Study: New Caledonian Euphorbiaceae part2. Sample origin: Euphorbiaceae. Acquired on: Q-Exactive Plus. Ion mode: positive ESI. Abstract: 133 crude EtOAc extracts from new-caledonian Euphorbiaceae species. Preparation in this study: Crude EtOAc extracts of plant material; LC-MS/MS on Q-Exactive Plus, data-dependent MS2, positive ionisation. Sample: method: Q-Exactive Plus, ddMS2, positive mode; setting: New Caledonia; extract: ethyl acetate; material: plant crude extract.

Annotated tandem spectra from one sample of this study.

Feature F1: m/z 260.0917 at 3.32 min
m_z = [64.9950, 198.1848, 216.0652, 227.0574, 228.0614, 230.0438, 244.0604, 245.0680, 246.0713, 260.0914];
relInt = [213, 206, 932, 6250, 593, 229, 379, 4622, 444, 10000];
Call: Skimmianine, C14H13NO4, [M+H]+, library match (level 2). SMILES COc1ccc2c(OC)c3ccoc3nc2c1OC. Class: Quinolines and derivatives.
Peak formulas, by exact mass: 216.0652: C12H10NO3+ | 227.0574: C13H9NO3+• | 244.0604: C13H10NO4+ | 245.0680: C13H11NO4+• | 260.0914: precursor

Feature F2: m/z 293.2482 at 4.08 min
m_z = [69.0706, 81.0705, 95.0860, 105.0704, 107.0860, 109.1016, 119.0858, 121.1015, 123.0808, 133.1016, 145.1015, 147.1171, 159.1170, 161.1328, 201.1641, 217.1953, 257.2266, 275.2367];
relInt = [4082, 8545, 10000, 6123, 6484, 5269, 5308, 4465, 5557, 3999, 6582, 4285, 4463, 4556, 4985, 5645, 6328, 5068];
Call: C19H32O2, seen as [M+H]+. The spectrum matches Androstane-3,17-diol, OC1CCC2(C)C(CCC3C4CCC(O)C4(C)CCC32)C1 (MSI level 2). (Lipids and lipid-like molecules / Steroids and steroid derivatives).
Peak formulas, by exact mass: 69.0706: C5H9+ | 81.0705: C6H9+ | 95.0860: C7H11+ | 105.0704: C8H9+ | 107.0860: C8H11+ | 109.1016: C8H13+ | 119.0858: C9H11+ | 145.1015: C11H13+ | 147.1171: C11H15+ | 159.1170: C12H15+ | 161.1328: C12H17+ | 217.1953: C16H25+ | 257.2266: C19H29+ | 275.2367: C19H31O+

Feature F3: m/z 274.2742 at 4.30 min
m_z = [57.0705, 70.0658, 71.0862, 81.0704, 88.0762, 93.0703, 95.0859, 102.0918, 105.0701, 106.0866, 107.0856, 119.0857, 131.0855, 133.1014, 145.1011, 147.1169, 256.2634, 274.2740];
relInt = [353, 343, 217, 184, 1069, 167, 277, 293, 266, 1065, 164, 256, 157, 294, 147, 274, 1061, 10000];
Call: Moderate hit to Lauryldiethanolamine, CCCCCCCCCCCCN(CCO)CCO; C16H35NO2 as [M+H]+. The formula is firmer than the structure. The spectrum does not place double bonds or branches.
Peak formulas, by exact mass: 57.0705: C4H9+ | 70.0658: C4H8N+ | 71.0862: C5H11+ | 88.0762: C4H10NO+ | 102.0918: C5H12NO+ | 106.0866: C4H12NO2+ | 256.2634: C16H34NO+ | 274.2740: precursor

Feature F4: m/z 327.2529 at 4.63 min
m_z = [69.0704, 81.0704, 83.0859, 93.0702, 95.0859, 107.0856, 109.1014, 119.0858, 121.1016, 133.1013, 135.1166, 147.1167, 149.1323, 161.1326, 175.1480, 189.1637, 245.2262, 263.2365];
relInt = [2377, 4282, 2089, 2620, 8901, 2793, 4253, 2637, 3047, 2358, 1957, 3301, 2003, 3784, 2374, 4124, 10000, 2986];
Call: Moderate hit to Neodihydroprotolichesterinic acid, CC1C(=O)OC(CCCCCCCCCC(C)(C)C)C1C(=O)O; C19H34O4 as [M+H]+. The formula is firmer than the structure. Alternative with the same formula: Nephromopsic acid (CCCCCCCCCCCCCC1OC(=O)C(C)C1C(=O)O).
Peak formulas, by exact mass: 69.0704: C5H9+ | 81.0704: C6H9+ | 83.0859: C6H11+ | 93.0702: C7H9+ | 95.0859: C7H11+ | 107.0856: C8H11+ | 109.1014: C8H13+ | 119.0858: C9H11+ | 135.1166: C10H15+ | 147.1167: C11H15+ | 161.1326: C12H17+ | 175.1480: C13H19+ | 245.2262: C18H29+ | 263.2365: C18H31O+

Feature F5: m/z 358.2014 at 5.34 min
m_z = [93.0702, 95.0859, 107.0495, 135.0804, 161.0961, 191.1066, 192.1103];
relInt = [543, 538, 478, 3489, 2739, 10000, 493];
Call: [M+NH4]+ of Bisphenol A diglycidyl ether (C21H24O4); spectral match. CC(C)(c1ccc(OCC2CO2)cc1)c1ccc(OCC2CO2)cc1. Class: Benzenoids > Benzene and substituted derivatives.
Peak formulas, by exact mass: 107.0495: C7H7O+ | 135.0804: C9H11O+ | 161.0961: C11H13O+ | 191.1066: C12H15O2+

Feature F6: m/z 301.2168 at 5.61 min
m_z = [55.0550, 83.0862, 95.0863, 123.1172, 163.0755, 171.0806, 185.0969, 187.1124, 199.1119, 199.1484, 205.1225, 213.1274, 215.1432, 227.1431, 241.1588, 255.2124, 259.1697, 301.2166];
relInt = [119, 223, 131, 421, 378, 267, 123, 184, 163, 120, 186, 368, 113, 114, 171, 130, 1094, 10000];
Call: C20H28O2, [M+H]+: Sugiol or an isomer (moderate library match). C1(=O)CC2C(C)(C)CCCC2(C)c2cc(O)c(C(C)C)cc21.
Peak formulas, by exact mass: 83.0862: C6H11+ | 123.1172: C9H15+ | 163.0755: C10H11O2+ | 171.0806: C12H11O+ | 185.0969: C13H13O+ | 199.1119: C14H15O+ | 205.1225: C13H17O2+ | 213.1274: C15H17O+ | 241.1588: C17H21O+ | 259.1697: C17H23O2+ | 301.2166: precursor

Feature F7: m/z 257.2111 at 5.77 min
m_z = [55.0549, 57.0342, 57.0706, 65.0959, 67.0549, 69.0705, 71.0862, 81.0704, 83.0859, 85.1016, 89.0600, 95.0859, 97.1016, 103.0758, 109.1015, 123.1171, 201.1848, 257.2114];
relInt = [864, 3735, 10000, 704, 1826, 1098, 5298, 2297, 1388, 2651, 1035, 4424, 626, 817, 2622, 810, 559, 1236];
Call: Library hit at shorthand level: MG 12:0 | C15H30O4 | [M+H-H2O]+.
Peak formulas, by exact mass: 55.0549: C4H7+ | 57.0342: C3H5O+ | 57.0706: C4H9+ | 67.0549: C5H7+ | 69.0705: C5H9+ | 71.0862: C5H11+ | 81.0704: C6H9+ | 83.0859: C6H11+ | 85.1016: C6H13+ | 95.0859: C7H11+ | 97.1016: C7H13+ | 103.0758: C5H11O2+ | 109.1015: C8H13+ | 123.1171: C9H15+ | 201.1848: C12H25O2+ | 257.2114: precursor

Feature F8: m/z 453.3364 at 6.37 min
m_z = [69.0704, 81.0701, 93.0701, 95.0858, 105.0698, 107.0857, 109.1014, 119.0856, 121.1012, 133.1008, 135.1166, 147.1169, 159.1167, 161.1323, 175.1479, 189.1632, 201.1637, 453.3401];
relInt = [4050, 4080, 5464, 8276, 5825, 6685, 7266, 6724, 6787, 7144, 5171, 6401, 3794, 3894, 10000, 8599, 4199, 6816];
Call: enoxolone, C30H46O4, [M+H-H2O]+, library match (level 2). SMILES CC1(C(=O)O)CCC2(C)CCC3(C)C(=CC(=O)C4C5(C)CCC(O)C(C)(C)C5CCC43C)C2C1. Class: Prenol lipids.
Peak formulas, by exact mass: 69.0704: C5H9+ | 81.0701: C6H9+ | 93.0701: C7H9+ | 95.0858: C7H11+ | 105.0698: C8H9+ | 107.0857: C8H11+ | 109.1014: C8H13+ | 119.0856: C9H11+ | 135.1166: C10H15+ | 147.1169: C11H15+ | 159.1167: C12H15+ | 161.1323: C12H17+ | 175.1479: C13H19+ | 189.1632: C14H21+ | 201.1637: C15H21+ | 453.3401: precursor

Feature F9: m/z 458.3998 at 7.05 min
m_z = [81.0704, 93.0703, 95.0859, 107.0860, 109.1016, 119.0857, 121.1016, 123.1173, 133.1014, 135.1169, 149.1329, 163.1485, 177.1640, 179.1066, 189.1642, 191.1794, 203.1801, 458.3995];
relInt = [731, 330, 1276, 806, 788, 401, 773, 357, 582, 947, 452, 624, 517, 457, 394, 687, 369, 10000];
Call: Level 3: C30H51NO2 | [M+H]+ | CC(C)CCCC(C)C1CCC2C3CC=C4CC(NC(C)C(=O)O)CCC4(C)C3CCC12C or isomer.
Peak formulas, by exact mass: 81.0704: C6H9+ | 93.0703: C7H9+ | 95.0859: C7H11+ | 107.0860: C8H11+ | 109.1016: C8H13+ | 119.0857: C9H11+ | 123.1173: C9H15+ | 135.1169: C10H15+ | 149.1329: C11H17+ | 163.1485: C12H19+ | 189.1642: C14H21+ | 203.1801: C15H23+ | 458.3995: precursor

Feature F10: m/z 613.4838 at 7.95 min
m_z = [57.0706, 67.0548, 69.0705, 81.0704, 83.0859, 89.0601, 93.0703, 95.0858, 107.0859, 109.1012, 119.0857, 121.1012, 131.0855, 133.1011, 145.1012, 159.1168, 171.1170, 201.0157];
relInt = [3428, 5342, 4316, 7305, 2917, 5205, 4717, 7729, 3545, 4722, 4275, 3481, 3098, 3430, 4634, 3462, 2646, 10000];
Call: Level 4: C39H64O5 | [M+H]+.
Peak formulas, by exact mass: 57.0706: C4H9+ | 67.0548: C5H7+ | 69.0705: C5H9+ | 81.0704: C6H9+ | 83.0859: C6H11+ | 93.0703: C7H9+ | 95.0858: C7H11+ | 107.0859: C8H11+ | 109.1012: C8H13+ | 119.0857: C9H11+ | 131.0855: C10H11+ | 145.1012: C11H13+ | 159.1168: C12H15+ | 171.1170: C13H15+
